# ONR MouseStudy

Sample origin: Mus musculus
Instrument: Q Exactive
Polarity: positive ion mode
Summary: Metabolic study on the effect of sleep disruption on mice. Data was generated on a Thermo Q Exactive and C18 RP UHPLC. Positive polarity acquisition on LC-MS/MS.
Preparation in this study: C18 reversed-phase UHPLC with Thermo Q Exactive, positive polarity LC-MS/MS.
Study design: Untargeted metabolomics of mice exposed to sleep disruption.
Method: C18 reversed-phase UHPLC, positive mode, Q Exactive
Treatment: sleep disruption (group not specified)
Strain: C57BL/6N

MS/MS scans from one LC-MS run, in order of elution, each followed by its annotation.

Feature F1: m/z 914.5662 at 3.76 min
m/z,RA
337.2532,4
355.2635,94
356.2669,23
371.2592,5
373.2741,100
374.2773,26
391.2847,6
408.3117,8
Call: Not annotated.

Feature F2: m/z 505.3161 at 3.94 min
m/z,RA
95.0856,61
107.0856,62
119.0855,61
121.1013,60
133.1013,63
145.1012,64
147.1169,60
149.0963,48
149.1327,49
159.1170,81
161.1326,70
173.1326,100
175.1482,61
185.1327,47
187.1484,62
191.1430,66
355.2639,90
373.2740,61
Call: C29H45O7+; most likely C29H44O7 as [M+H]+. No structure assigned.
Annotated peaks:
m/z 373.2740 C24H37O3+
m/z 355.2639 C24H35O2+
m/z 191.1430 C13H19O+
m/z 187.1484 C14H19+
m/z 185.1327 C14H17+
m/z 175.1482 C13H19+
m/z 173.1326 C13H17+
m/z 161.1326 C12H17+
m/z 159.1170 C12H15+
m/z 149.1327 C11H17+
m/z 149.0963 C10H13O+
m/z 147.1169 C11H15+
m/z 145.1012 C11H13+
m/z 119.0855 C9H11+
m/z 107.0856 C8H11+
m/z 95.0856 C7H11+

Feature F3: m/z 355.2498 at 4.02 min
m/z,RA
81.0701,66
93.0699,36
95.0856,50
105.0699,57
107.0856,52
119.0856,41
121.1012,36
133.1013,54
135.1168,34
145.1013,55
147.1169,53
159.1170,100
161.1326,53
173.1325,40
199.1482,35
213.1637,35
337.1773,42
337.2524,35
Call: [M+H]+ of C20H34O5; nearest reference CC1CCC2(CO)C(C(=O)O)=CCCC2C1(C)CCC(CO)CCO, or a close isomer.
Annotated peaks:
m/z 173.1325 C13H17+
m/z 161.1326 C12H17+
m/z 159.1170 C12H15+
m/z 147.1169 C11H15+
m/z 145.1013 C11H13+
m/z 135.1168 C10H15+
m/z 119.0856 C9H11+
m/z 107.0856 C8H11+
m/z 105.0699 C8H9+
m/z 95.0856 C7H11+
m/z 93.0699 C7H9+
m/z 81.0701 C6H9+

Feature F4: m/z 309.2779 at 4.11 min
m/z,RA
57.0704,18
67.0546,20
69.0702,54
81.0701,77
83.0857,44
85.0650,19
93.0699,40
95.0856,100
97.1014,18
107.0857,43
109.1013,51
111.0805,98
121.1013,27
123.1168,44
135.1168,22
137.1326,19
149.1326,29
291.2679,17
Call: Composition C20H37O2+; not identified further.
Annotated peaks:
m/z 291.2679 C20H35O+ loss of H2O
m/z 149.1326 C11H17+
m/z 137.1326 C10H17+
m/z 135.1168 C10H15+
m/z 123.1168 C9H15+
m/z 111.0805 C7H11O+
m/z 109.1013 C8H13+
m/z 107.0857 C8H11+
m/z 97.1014 C7H13+
m/z 95.0856 C7H11+
m/z 93.0699 C7H9+
m/z 85.0650 C5H9O+
m/z 83.0857 C6H11+
m/z 81.0701 C6H9+
m/z 69.0702 C5H9+
m/z 67.0546 C5H7+
m/z 57.0704 C4H9+

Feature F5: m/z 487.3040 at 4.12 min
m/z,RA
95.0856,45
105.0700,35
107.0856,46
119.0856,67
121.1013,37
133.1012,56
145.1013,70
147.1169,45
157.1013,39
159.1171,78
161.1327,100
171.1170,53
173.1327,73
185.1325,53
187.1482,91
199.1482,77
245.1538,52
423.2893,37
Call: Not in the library, but it fragments like ilexgeninA (CC1CCC2(C(=O)O)CCC3(C)C(=CCC4C5(C)CCC(O)C(C)(C(=O)O)C5CCC43C)C2C1(C)O) offset by -16.0313 = -CH4. Ion C29H43O6+, neutral C29H42O6. The link is tentative.
Annotated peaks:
m/z 423.2893 C28H39O3+ loss of CH2O2 + H2O
m/z 199.1482 C15H19+
m/z 187.1482 C14H19+
m/z 185.1325 C14H17+
m/z 173.1327 C13H17+
m/z 171.1170 C13H15+
m/z 161.1327 C12H17+
m/z 159.1171 C12H15+
m/z 157.1013 C12H13+
m/z 147.1169 C11H15+
m/z 145.1013 C11H13+
m/z 119.0856 C9H11+
m/z 107.0856 C8H11+
m/z 105.0700 C8H9+
m/z 95.0856 C7H11+

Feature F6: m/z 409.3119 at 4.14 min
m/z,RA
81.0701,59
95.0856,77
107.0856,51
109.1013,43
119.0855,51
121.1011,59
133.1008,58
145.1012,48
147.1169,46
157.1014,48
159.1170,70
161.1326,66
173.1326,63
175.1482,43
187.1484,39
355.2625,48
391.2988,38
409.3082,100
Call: Composition C28H41O2+; not identified further.
Annotated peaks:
m/z 409.3082 C28H41O2+ precursor
m/z 391.2988 C28H39O+ loss of H2O
m/z 355.2625 C24H35O2+ loss of C4H6
m/z 187.1484 C14H19+
m/z 175.1482 C13H19+
m/z 173.1326 C13H17+
m/z 161.1326 C12H17+
m/z 159.1170 C12H15+
m/z 157.1014 C12H13+
m/z 147.1169 C11H15+
m/z 145.1012 C11H13+
m/z 119.0855 C9H11+
m/z 109.1013 C8H13+
m/z 107.0856 C8H11+
m/z 95.0856 C7H11+
m/z 81.0701 C6H9+

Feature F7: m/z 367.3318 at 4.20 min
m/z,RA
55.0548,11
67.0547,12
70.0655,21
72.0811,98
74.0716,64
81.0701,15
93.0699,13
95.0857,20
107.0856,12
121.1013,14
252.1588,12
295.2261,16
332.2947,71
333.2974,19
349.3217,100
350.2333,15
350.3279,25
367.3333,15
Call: Composition C22H43N2O2+; not identified further.
Annotated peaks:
m/z 367.3333 C22H43N2O2+ precursor
m/z 349.3217 C22H41N2O+ loss of H2O
m/z 332.2947 C22H38NO+ loss of H2O + NH3
m/z 107.0856 C8H11+
m/z 95.0857 C7H11+
m/z 93.0699 C7H9+
m/z 81.0701 C6H9+
m/z 72.0811 C4H10N+
m/z 70.0655 C4H8N+
m/z 67.0547 C5H7+
m/z 55.0548 C4H7+

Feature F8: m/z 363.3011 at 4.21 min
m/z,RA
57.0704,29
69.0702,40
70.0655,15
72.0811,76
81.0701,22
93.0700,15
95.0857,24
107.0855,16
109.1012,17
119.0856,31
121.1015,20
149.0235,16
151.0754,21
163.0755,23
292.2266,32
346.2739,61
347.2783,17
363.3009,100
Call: Best ion formula, uncertain: C22H39N2O2+.
Annotated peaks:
m/z 363.3009 C22H39N2O2+ precursor
m/z 346.2739 C22H36NO2+ loss of NH3
m/z 292.2266 C18H30NO2+ loss of C4H9N
m/z 163.0755 C10H11O2+
m/z 151.0754 C9H11O2+
m/z 119.0856 C9H11+
m/z 109.1012 C8H13+
m/z 107.0855 C8H11+
m/z 95.0857 C7H11+
m/z 93.0700 C7H9+
m/z 81.0701 C6H9+
m/z 72.0811 C4H10N+
m/z 70.0655 C4H8N+
m/z 69.0702 C5H9+
m/z 57.0704 C4H9+

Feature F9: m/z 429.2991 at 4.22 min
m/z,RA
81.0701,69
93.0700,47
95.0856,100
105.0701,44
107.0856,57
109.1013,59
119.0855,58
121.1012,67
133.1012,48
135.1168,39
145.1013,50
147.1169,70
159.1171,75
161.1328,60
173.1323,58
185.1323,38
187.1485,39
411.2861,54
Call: Composition C27H41O4+; not identified further.
Annotated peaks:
m/z 187.1485 C14H19+
m/z 185.1323 C14H17+
m/z 173.1323 C13H17+
m/z 161.1328 C12H17+
m/z 159.1171 C12H15+
m/z 147.1169 C11H15+
m/z 145.1013 C11H13+
m/z 135.1168 C10H15+
m/z 119.0855 C9H11+
m/z 109.1013 C8H13+
m/z 107.0856 C8H11+
m/z 105.0701 C8H9+
m/z 95.0856 C7H11+
m/z 93.0700 C7H9+
m/z 81.0701 C6H9+

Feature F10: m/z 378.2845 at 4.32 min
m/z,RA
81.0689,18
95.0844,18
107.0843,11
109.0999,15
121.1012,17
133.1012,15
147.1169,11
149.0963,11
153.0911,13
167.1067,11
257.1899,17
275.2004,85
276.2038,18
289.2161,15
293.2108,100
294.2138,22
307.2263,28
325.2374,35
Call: C19H40NO6+; most likely C19H36O6 as [M+NH4]+. No structure assigned. Class: Fatty Acyls.
Annotated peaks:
m/z 325.2374 C19H33O4+ loss of 2 H2O + NH3
m/z 307.2263 C19H31O3+ loss of H9NO3
m/z 293.2108 C18H29O3+ loss of CH11NO3
m/z 289.2161 C19H29O2+ loss of H11NO4
m/z 275.2004 C18H27O2+
m/z 167.1067 C10H15O2+
m/z 153.0911 C9H13O2+
m/z 149.0963 C10H13O+
m/z 147.1169 C11H15+
m/z 81.0689 C6H9+

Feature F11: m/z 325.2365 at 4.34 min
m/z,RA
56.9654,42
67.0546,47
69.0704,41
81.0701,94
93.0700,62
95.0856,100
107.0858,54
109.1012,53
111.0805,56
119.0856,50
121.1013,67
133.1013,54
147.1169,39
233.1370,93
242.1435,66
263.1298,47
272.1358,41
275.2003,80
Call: Composition C19H33O4+; not identified further.
Annotated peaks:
m/z 275.2003 C18H27O2+ loss of CH6O2
m/z 147.1169 C11H15+
m/z 119.0856 C9H11+
m/z 111.0805 C7H11O+
m/z 109.1012 C8H13+
m/z 107.0858 C8H11+
m/z 95.0856 C7H11+
m/z 93.0700 C7H9+
m/z 81.0701 C6H9+
m/z 69.0704 C5H9+
m/z 67.0546 C5H7+

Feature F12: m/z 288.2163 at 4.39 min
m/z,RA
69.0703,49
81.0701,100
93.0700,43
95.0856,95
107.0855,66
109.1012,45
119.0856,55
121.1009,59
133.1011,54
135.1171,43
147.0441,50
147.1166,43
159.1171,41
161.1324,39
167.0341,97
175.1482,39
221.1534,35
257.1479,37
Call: Composition C15H30NO4+; not identified further.
Annotated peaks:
m/z 221.1534 C14H21O2+ loss of CH9NO2
m/z 175.1482 C13H19+
m/z 161.1324 C12H17+
m/z 159.1171 C12H15+
m/z 147.1166 C11H15+
m/z 135.1171 C10H15+
m/z 119.0856 C9H11+
m/z 109.1012 C8H13+
m/z 107.0855 C8H11+
m/z 95.0856 C7H11+
m/z 93.0700 C7H9+
m/z 81.0701 C6H9+
m/z 69.0703 C5H9+

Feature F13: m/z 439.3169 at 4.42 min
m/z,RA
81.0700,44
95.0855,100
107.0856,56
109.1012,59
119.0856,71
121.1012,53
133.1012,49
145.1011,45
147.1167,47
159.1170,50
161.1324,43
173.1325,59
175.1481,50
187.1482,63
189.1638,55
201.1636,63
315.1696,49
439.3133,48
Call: Composition C29H43O3+; not identified further.
Annotated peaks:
m/z 201.1636 C15H21+
m/z 189.1638 C14H21+
m/z 187.1482 C14H19+
m/z 175.1481 C13H19+
m/z 173.1325 C13H17+
m/z 161.1324 C12H17+
m/z 159.1170 C12H15+
m/z 147.1167 C11H15+
m/z 145.1011 C11H13+
m/z 119.0856 C9H11+
m/z 109.1012 C8H13+
m/z 107.0856 C8H11+
m/z 95.0855 C7H11+
m/z 81.0700 C6H9+

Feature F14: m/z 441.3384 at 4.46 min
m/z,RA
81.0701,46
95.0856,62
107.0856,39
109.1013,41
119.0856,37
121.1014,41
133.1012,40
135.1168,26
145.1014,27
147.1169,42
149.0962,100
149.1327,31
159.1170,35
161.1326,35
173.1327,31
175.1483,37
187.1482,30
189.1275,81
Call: Level 3: related to the [M+H-H2O]+ ion of Trametenolic acid, CC(C)=CCCC(C(=O)O)C1CCC2(C)C3=C(CCC12C)C1(C)CCC(O)C(C)(C)C1CC3, with +O -CH2 (+1.9793 Da). That gives C29H45O3+. The scaffold is a hypothesis.
Annotated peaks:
m/z 189.1275 C13H17O+
m/z 187.1482 C14H19+
m/z 175.1483 C13H19+
m/z 173.1327 C13H17+
m/z 161.1326 C12H17+
m/z 159.1170 C12H15+
m/z 149.1327 C11H17+
m/z 149.0962 C10H13O+
m/z 147.1169 C11H15+
m/z 145.1014 C11H13+
m/z 135.1168 C10H15+
m/z 119.0856 C9H11+
m/z 109.1013 C8H13+
m/z 107.0856 C8H11+
m/z 95.0856 C7H11+
m/z 81.0701 C6H9+

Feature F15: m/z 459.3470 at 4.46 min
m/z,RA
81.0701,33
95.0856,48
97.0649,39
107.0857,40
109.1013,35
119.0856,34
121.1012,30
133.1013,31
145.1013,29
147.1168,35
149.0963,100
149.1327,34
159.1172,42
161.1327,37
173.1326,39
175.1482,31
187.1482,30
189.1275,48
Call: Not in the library, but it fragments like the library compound (CC(C(O)C=CC(C)(C)O)C1CCC2(C)C3C(=O)C=C4C(CCC(O)C4(C)C)C3(C)CCC12C) offset by -14.0157 = -CH2. Ion C29H47O4+, neutral C29H46O4. Treat the relationship as a lead only.
Annotated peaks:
m/z 189.1275 C13H17O+
m/z 187.1482 C14H19+
m/z 175.1482 C13H19+
m/z 173.1326 C13H17+
m/z 161.1327 C12H17+
m/z 159.1172 C12H15+
m/z 149.1327 C11H17+
m/z 149.0963 C10H13O+
m/z 147.1168 C11H15+
m/z 145.1013 C11H13+
m/z 119.0856 C9H11+
m/z 109.1013 C8H13+
m/z 107.0857 C8H11+
m/z 97.0649 C6H9O+
m/z 95.0856 C7H11+
m/z 81.0701 C6H9+

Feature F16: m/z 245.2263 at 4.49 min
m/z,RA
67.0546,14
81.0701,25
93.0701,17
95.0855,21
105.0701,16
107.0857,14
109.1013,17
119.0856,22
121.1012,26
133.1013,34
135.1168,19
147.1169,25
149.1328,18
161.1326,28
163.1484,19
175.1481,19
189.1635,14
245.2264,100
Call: Composition C18H29+; not identified further.
Annotated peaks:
m/z 245.2264 C18H29+ precursor
m/z 189.1635 C14H21+ loss of C4H8
m/z 175.1481 C13H19+ loss of C5H10
m/z 163.1484 C12H19+ loss of C6H10
m/z 161.1326 C12H17+ loss of C6H12
m/z 149.1328 C11H17+ loss of C7H12
m/z 147.1169 C11H15+ loss of C7H14
m/z 135.1168 C10H15+
m/z 119.0856 C9H11+
m/z 109.1013 C8H13+
m/z 107.0857 C8H11+
m/z 105.0701 C8H9+
m/z 95.0855 C7H11+
m/z 93.0701 C7H9+
m/z 81.0701 C6H9+
m/z 67.0546 C5H7+

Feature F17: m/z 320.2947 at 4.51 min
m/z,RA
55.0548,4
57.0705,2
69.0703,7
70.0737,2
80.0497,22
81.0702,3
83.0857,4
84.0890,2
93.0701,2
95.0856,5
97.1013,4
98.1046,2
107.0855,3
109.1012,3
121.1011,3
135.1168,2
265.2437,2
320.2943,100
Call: Composition C21H38NO+; not identified further.
Annotated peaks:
m/z 320.2943 C21H38NO+ precursor
m/z 135.1168 C10H15+
m/z 109.1012 C8H13+
m/z 107.0855 C8H11+
m/z 97.1013 C7H13+
m/z 95.0856 C7H11+
m/z 93.0701 C7H9+
m/z 83.0857 C6H11+
m/z 81.0702 C6H9+
m/z 80.0497 C5H6N+
m/z 69.0703 C5H9+
m/z 57.0705 C4H9+
m/z 55.0548 C4H7+

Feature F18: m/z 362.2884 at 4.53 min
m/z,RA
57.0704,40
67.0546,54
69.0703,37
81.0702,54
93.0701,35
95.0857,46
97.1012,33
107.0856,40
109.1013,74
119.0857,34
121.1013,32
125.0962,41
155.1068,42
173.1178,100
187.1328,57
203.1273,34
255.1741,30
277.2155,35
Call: Composition C19H40NO5+; not identified further. Class: Fatty Acyls.
Annotated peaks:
m/z 277.2155 C18H29O2+ loss of CH11NO3
m/z 203.1273 C10H19O4+
m/z 187.1328 C10H19O3+
m/z 173.1178 C9H17O3+
m/z 155.1068 C9H15O2+
m/z 125.0962 C8H13O+
m/z 119.0857 C9H11+
m/z 109.1013 C8H13+
m/z 107.0856 C8H11+
m/z 97.1012 C7H13+
m/z 95.0857 C7H11+
m/z 93.0701 C7H9+
m/z 81.0702 C6H9+
m/z 69.0703 C5H9+
m/z 67.0546 C5H7+
m/z 57.0704 C4H9+

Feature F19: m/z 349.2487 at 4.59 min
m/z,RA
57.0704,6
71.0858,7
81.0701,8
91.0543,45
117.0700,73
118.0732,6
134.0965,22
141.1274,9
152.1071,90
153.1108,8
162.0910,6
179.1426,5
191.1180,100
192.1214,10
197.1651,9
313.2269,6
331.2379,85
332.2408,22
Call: C20H33N2O3+; most likely C20H32N2O3 as [M+H]+. No structure assigned.
Annotated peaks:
m/z 331.2379 C20H31N2O2+ loss of H2O
m/z 313.2269 C20H29N2O+ loss of 2 H2O
m/z 197.1651 C11H21N2O+
m/z 191.1180 C11H15N2O+
m/z 179.1426 C12H19O+
m/z 162.0910 C10H12NO+
m/z 152.1071 C9H14NO+
m/z 141.1274 C9H17O+
m/z 134.0965 C9H12N+
m/z 117.0700 C9H9+
m/z 91.0543 C7H7+
m/z 81.0701 C6H9+
m/z 71.0858 C5H11+
m/z 57.0704 C4H9+
Candidates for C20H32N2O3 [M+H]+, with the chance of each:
CCCCCCCCC(=O)NCC(=O)NC(CO)Cc1ccccc1 (in silico) (15%)
other (85%)

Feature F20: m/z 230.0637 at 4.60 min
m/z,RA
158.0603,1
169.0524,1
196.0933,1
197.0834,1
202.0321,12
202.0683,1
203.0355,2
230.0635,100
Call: C13H12NOS+; most likely C13H11NOS as [M+H]+. No structure assigned.
Annotated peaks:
m/z 230.0635 C13H12NOS+ precursor
m/z 202.0683 C12H12NS+ loss of CO
m/z 202.0321 C11H8NOS+ loss of C2H4
m/z 158.0603 C10H8NO+ loss of C3H4S
Candidates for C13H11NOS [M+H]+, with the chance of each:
CCN1C(=O)c2cccc3c(S)ccc1c23 (in silico) (13%)
other (87%)

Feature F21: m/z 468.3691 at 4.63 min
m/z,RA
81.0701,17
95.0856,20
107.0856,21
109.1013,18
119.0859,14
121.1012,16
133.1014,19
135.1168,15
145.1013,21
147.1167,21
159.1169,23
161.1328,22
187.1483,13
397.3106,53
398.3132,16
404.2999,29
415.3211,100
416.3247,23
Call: Composition C27H50NO5+; not identified further. Class: Steroids and steroid derivatives.
Annotated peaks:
m/z 415.3211 C27H43O3+ loss of 2 H2O + NH3
m/z 397.3106 C27H41O2+ loss of H9NO3
m/z 187.1483 C14H19+
m/z 161.1328 C12H17+
m/z 159.1169 C12H15+
m/z 147.1167 C11H15+
m/z 145.1013 C11H13+
m/z 135.1168 C10H15+
m/z 119.0859 C9H11+
m/z 109.1013 C8H13+
m/z 107.0856 C8H11+
m/z 95.0856 C7H11+
m/z 81.0701 C6H9+

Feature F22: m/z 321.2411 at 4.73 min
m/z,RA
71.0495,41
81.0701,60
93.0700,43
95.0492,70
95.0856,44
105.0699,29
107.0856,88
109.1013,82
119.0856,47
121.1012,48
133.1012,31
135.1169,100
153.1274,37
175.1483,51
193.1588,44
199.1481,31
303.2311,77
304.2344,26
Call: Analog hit: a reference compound | CC(C=O)=CCCC(C)C1CCC(C)C12CC=C(C)C(O)C2 | [M+H-H2O]+ | delta +34.0055 | +H2O2. Ion formula C20H33O3+. Treat the relationship as a lead only.
Annotated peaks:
m/z 303.2311 C20H31O2+ loss of H2O
m/z 175.1483 C13H19+
m/z 135.1169 C10H15+
m/z 119.0856 C9H11+
m/z 109.1013 C8H13+
m/z 107.0856 C8H11+
m/z 105.0699 C8H9+
m/z 95.0856 C7H11+
m/z 93.0700 C7H9+
m/z 81.0701 C6H9+
m/z 71.0495 C4H7O+

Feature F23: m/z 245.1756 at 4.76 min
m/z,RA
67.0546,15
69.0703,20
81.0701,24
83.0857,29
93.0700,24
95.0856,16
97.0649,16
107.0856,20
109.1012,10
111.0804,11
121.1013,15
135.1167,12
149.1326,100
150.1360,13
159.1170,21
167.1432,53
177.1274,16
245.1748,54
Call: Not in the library, but it fragments like Dodecanedioic acid (O=C(O)CCCCCCCCCCC(=O)O) offset by +14.0157 = +CH2. So [M+H]+ of C13H24O4. Probably one more CH2 (methylated form or homolog); the site is not known.
Annotated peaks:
m/z 245.1748 C13H25O4+ precursor
m/z 177.1274 C12H17O+ loss of CH8O3
m/z 167.1432 C11H19O+ loss of C2H6O3
m/z 159.1170 C12H15+ loss of CH10O4
m/z 149.1326 C11H17+ loss of C2H8O4
m/z 135.1167 C10H15+
m/z 111.0804 C7H11O+
m/z 109.1012 C8H13+
m/z 107.0856 C8H11+
m/z 97.0649 C6H9O+
m/z 95.0856 C7H11+
m/z 93.0700 C7H9+
m/z 83.0857 C6H11+
m/z 81.0701 C6H9+
m/z 69.0703 C5H9+
m/z 67.0546 C5H7+

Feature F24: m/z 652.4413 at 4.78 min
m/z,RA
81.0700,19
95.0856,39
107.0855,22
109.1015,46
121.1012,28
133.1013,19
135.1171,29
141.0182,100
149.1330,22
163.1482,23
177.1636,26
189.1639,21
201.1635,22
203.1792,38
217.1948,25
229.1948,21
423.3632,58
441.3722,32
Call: C36H62NO9+; most likely C36H58O9 as [M+NH4]+. No structure assigned.
Annotated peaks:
m/z 441.3722 C30H49O2+
m/z 423.3632 C30H47O+
m/z 229.1948 C17H25+
m/z 217.1948 C16H25+
m/z 203.1792 C15H23+
m/z 201.1635 C15H21+
m/z 189.1639 C14H21+
m/z 177.1636 C13H21+
m/z 163.1482 C12H19+
m/z 149.1330 C11H17+
m/z 141.0182 C6H5O4+
m/z 135.1171 C10H15+
m/z 109.1015 C8H13+
m/z 107.0855 C8H11+
m/z 95.0856 C7H11+
m/z 81.0700 C6H9+

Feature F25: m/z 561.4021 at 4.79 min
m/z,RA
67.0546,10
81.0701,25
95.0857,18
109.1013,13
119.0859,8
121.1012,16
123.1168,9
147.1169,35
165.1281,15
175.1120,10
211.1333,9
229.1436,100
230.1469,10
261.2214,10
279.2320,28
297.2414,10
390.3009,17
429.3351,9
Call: C30H57O9+; most likely C30H56O9 as [M+H]+. No structure assigned.
Annotated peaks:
m/z 429.3351 C28H45O3+
m/z 297.2414 C18H33O3+
m/z 279.2320 C18H31O2+
m/z 261.2214 C18H29O+
m/z 229.1436 C12H21O4+
m/z 211.1333 C12H19O3+
m/z 175.1120 C12H15O+
m/z 165.1281 C11H17O+
m/z 147.1169 C11H15+
m/z 123.1168 C9H15+
m/z 119.0859 C9H11+
m/z 109.1013 C8H13+
m/z 95.0857 C7H11+
m/z 81.0701 C6H9+
m/z 67.0546 C5H7+

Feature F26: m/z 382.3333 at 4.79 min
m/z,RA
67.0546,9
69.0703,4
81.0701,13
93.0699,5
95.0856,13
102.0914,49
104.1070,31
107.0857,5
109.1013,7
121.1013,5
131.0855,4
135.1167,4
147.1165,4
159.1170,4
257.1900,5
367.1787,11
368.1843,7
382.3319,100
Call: Composition C23H44NO3+; not identified further. Class: Fatty Acyls.
Annotated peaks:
m/z 382.3319 C23H44NO3+ precursor
m/z 159.1170 C12H15+
m/z 147.1165 C11H15+
m/z 135.1167 C10H15+
m/z 131.0855 C10H11+
m/z 109.1013 C8H13+
m/z 107.0857 C8H11+
m/z 104.1070 C5H14NO+
m/z 102.0914 C5H12NO+
m/z 95.0856 C7H11+
m/z 93.0699 C7H9+
m/z 81.0701 C6H9+
m/z 69.0703 C5H9+
m/z 67.0546 C5H7+

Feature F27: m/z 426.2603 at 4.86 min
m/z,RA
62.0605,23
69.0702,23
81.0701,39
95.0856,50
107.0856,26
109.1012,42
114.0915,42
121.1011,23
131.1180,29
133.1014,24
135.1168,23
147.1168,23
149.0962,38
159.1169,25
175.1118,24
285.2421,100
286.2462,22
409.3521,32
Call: Lipid: LPE 14:0 (C19H40NO7P, [M+H]+). The spectrum gives chain length, not branching or attachment site.
Annotated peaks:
m/z 285.2421 C17H33O3+
m/z 175.1118 C12H15O+
m/z 159.1169 C12H15+
m/z 149.0962 C10H13O+
m/z 147.1168 C11H15+
m/z 135.1168 C10H15+
m/z 114.0915 C6H12NO+
m/z 109.1012 C8H13+
m/z 107.0856 C8H11+
m/z 95.0856 C7H11+
m/z 81.0701 C6H9+
m/z 69.0702 C5H9+
m/z 62.0605 C2H8NO+

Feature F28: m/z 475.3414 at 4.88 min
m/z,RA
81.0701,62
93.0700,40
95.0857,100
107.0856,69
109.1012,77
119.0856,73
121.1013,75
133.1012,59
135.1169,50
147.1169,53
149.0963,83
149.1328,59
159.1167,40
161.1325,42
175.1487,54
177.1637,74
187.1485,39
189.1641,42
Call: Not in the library, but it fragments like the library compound (CC(C(O)C=CC(C)(C)O)C1CCC2(C)C3C(=O)C=C4C(CCC(O)C4(C)C)C3(C)CCC12C) offset by +1.9793 = +O -CH2. So [M+H]+ of C29H46O5. Treat the relationship as a lead only.
Annotated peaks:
m/z 189.1641 C14H21+
m/z 187.1485 C14H19+
m/z 175.1487 C13H19+
m/z 161.1325 C12H17+
m/z 159.1167 C12H15+
m/z 149.1328 C11H17+
m/z 149.0963 C10H13O+
m/z 147.1169 C11H15+
m/z 135.1169 C10H15+
m/z 119.0856 C9H11+
m/z 109.1012 C8H13+
m/z 107.0856 C8H11+
m/z 95.0857 C7H11+
m/z 93.0700 C7H9+
m/z 81.0701 C6H9+

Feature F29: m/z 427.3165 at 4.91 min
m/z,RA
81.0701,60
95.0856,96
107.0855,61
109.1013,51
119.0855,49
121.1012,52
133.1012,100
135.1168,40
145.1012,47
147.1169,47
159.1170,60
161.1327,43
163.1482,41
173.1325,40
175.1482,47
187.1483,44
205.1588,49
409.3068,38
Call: Level 4: C23H43N2O5+.
Annotated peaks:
m/z 409.3068 C23H41N2O4+ loss of H2O
m/z 205.1588 C14H21O+
m/z 187.1483 C14H19+
m/z 175.1482 C13H19+
m/z 173.1325 C13H17+
m/z 163.1482 C12H19+
m/z 161.1327 C12H17+
m/z 159.1170 C12H15+
m/z 147.1169 C11H15+
m/z 145.1012 C11H13+
m/z 135.1168 C10H15+
m/z 119.0855 C9H11+
m/z 109.1013 C8H13+
m/z 107.0855 C8H11+
m/z 95.0856 C7H11+
m/z 81.0701 C6H9+
